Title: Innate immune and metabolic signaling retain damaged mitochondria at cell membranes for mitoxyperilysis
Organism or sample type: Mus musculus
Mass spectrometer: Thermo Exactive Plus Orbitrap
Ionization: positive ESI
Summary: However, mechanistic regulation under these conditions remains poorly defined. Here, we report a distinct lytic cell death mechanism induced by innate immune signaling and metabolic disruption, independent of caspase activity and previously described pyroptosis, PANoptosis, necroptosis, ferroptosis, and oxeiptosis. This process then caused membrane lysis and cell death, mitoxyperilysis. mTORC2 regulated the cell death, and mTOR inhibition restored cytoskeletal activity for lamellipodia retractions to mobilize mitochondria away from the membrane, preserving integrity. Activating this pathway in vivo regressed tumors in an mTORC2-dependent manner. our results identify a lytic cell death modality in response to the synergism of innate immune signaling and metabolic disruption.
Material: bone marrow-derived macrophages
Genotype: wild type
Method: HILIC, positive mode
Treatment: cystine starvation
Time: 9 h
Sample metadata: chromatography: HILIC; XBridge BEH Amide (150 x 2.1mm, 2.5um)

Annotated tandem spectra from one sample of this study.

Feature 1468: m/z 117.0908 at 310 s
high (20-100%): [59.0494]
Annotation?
Composition C6H13O2+; not identified further.
Peak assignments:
- 59.0494 C3H7O+ loss of C3H6O

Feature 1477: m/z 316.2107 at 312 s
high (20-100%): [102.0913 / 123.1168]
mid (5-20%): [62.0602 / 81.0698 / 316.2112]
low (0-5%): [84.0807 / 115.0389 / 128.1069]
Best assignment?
Ion C16H30NO5+, likely [M+H]+ of C16H29NO5; structure open. Class: Fatty Acyls.
Ranked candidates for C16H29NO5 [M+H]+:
- COC(=O)CCC(=O)OCCN1C(C)(C)CC(O)CC1(C)C 0.10
- CC1(C)CC(OC(=O)CCCC(=O)O)CC(C)(C)N1CCO (in silico) 0.03
- COC(=O)CCC(=O)OC1CC(C)(C)N(CCO)C(C)(C)C1 (in silico) 0.03
- something else 0.84
Peak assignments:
- 62.0602 C2H8NO+
- 81.0698 C6H9+
- 102.0913 C5H12NO+
- 115.0389 C5H7O3+
- 123.1168 C9H15+ loss of C7H15NO5
- 128.1069 C7H14NO+ loss of C9H16O4
- 316.2112 C16H30NO5+ precursor

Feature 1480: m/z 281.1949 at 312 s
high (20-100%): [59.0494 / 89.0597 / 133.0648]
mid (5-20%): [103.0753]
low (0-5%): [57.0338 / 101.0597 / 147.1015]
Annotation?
Ion C13H29O6+, likely [M+H]+ of C13H28O6; structure open. Class: Organooxygen compounds.
Peak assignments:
- 59.0494 C3H7O+
- 89.0597 C4H9O2+ loss of C9H20O4
- 103.0753 C5H11O2+ loss of C8H18O4
- 133.0648 C9H9O+ loss of C4H20O5

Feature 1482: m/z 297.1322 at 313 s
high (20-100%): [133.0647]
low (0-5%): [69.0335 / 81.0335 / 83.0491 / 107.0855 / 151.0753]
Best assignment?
Ion C15H21O6+, likely [M+H]+ of C15H20O6; structure open.
Peak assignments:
- 69.0335 C4H5O+
- 133.0647 C9H9O+ loss of C6H12O5

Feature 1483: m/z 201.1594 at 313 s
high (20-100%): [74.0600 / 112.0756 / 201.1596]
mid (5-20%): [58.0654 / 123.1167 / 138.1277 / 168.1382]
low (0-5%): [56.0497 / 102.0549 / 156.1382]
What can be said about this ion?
Ion C10H21N2O2+, likely [M+H]+ of C10H20N2O2; structure open.
Ranked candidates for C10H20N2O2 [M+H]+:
- N-(1-hydroxy-2,2,6,6-tetramethylpiperidin-4-yl)formamide, CC1(C)CC(NC=O)CC(C)(C)N1O 0.62
- something else 0.38
Peak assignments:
- 58.0654 C3H8N+ loss of C7H13NO2
- 74.0600 C3H8NO+ loss of C7H13NO
- 112.0756 C6H10NO+ loss of C4H11NO
- 123.1167 C9H15+ loss of CH6N2O2
- 138.1277 C9H16N+ loss of CH5NO2
- 156.1382 C9H18NO+ loss of CH3NO
- 201.1596 C10H21N2O2+ precursor

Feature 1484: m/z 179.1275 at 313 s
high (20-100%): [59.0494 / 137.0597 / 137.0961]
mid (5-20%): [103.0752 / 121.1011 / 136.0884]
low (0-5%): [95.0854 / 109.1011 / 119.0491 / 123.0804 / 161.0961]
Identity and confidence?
Ion C8H19O4+, likely [M+H]+ of C8H18O4; structure open. Class: Organooxygen compounds.
Ranked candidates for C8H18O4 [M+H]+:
- 2-(2-(2-ethoxyethoxy)ethoxy)ethanol, COCCOCCOCCOC 0.24
- something else 0.76
Peak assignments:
- 59.0494 C3H7O+ loss of C5H12O3
- 103.0752 C5H11O2+ loss of C3H8O2

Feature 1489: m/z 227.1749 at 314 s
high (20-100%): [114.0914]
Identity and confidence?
Composition C12H23N2O2+; not identified further.
Peak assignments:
- 114.0914 C6H12NO+ loss of C6H11NO

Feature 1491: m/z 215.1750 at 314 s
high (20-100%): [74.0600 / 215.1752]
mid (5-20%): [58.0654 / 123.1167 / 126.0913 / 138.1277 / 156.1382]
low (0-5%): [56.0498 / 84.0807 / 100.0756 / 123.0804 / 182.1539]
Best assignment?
Ion C11H23N2O2+, likely [M+H]+ of C11H22N2O2; structure open. Class: Piperidines.
Ranked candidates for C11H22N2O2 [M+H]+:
- N-(1-hydroxy-2,2,6,6-tetramethylpiperidin-4-yl)acetamide, CC(=O)NC1CC(C)(C)N(O)C(C)(C)C1 0.42
- N-(1-hydroxy-2,2,6,6-tetramethylpiperidin-3-yl)acetamide, CC(=O)NC1CCC(C)(C)N(O)C1(C)C 0.17
- CC(=O)NCC1CC(C)(C)N(O)C1(C)C 0.06
- N-(1-hydroxy-2,2,3,3-tetramethylpiperidin-4-yl)acetamide, CC(=O)NC1CCN(O)C(C)(C)C1(C)C 0.06
- N-(1-hydroxy-2,2,4,6-tetramethylpiperidin-4-yl)acetamide, CC(=O)NC1(C)CC(C)N(O)C(C)(C)C1 0.05
- something else 0.24
Peak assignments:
- 58.0654 C3H8N+ loss of C8H15NO2
- 74.0600 C3H8NO+ loss of C8H15NO
- 84.0807 C5H10N+ loss of C6H13NO2
- 123.1167 C9H15+ loss of C2H8N2O2
- 126.0913 C7H12NO+ loss of C4H11NO
- 138.1277 C9H16N+ loss of C2H7NO2
- 156.1382 C9H18NO+ loss of C2H5NO
- 215.1752 C11H23N2O2+ precursor

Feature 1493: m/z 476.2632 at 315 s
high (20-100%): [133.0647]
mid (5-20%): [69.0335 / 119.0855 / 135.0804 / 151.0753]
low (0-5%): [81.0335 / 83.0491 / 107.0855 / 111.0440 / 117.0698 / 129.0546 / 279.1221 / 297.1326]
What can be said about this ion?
Precursor ion composition C26H38NO7+; no structure assigned.
Peak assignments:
- 69.0335 C4H5O+
- 81.0335 C5H5O+
- 119.0855 C9H11+
- 129.0546 C6H9O3+
- 133.0647 C9H9O+
- 135.0804 C9H11O+
- 151.0753 C9H11O2+
- 297.1326 C15H21O6+ loss of C11H17NO

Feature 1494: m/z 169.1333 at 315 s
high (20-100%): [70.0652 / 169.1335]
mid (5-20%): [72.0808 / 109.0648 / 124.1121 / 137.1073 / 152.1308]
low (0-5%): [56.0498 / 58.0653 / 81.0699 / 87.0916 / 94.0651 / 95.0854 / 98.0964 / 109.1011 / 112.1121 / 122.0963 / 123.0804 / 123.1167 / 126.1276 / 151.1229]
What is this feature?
Composition C9H17N2O+; not identified further.
Peak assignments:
- 56.0498 C3H6N+ loss of C6H11NO
- 58.0653 C3H8N+ loss of C6H9NO
- 70.0652 C4H8N+ loss of C5H9NO
- 72.0808 C4H10N+ loss of C5H7NO
- 81.0699 C6H9+ loss of C3H8N2O
- 87.0916 C4H11N2+ loss of C5H6O
- 94.0651 C6H8N+ loss of C3H9NO
- 95.0854 C7H11+ loss of C2H6N2O
- 98.0964 C6H12N+ loss of C3H5NO
- 109.0648 C7H9O+ loss of C2H8N2
- 109.1011 C8H13+ loss of CH4N2O
- 123.0804 C8H11O+ loss of CH6N2
- 124.1121 C8H14N+ loss of CH3NO
- 126.1276 C8H16N+ loss of HNCO
- 137.1073 C8H13N2+ loss of CH4O
- 151.1229 C9H15N2+ loss of H2O
- 169.1335 C9H17N2O+ precursor

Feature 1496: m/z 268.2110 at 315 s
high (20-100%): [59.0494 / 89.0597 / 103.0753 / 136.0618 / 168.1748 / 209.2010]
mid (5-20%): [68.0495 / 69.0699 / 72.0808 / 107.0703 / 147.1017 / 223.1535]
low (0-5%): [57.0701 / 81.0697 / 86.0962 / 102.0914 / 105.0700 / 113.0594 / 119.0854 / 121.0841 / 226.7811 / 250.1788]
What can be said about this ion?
Composition C12H30NO5+; not identified further. This ion alone may not settle the call.
Peak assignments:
- 59.0494 C3H7O+
- 69.0699 C5H9+ loss of C7H21NO5
- 89.0597 C4H9O2+ loss of C8H21NO3
- 103.0753 C5H11O2+ loss of C7H19NO3
- 107.0703 C4H11O3+ loss of C8H19NO2
- 147.1017 C7H15O3+ loss of C5H15NO2
- 168.1748 C11H22N+ loss of CH8O5
- 223.1535 C10H23O5+ loss of C2H7N

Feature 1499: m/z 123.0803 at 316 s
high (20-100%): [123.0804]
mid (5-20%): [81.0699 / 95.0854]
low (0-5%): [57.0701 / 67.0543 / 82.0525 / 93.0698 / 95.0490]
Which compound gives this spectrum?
Composition C8H11O+; not identified further.
Peak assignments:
- 57.0701 C4H9+ loss of C4H2O
- 67.0543 C5H7+ loss of C3H4O
- 81.0699 C6H9+ loss of C2H2O
- 93.0698 C7H9+ loss of CH2O
- 95.0490 C6H7O+ loss of C2H4
- 95.0854 C7H11+ loss of CO
- 123.0804 C8H11O+ precursor
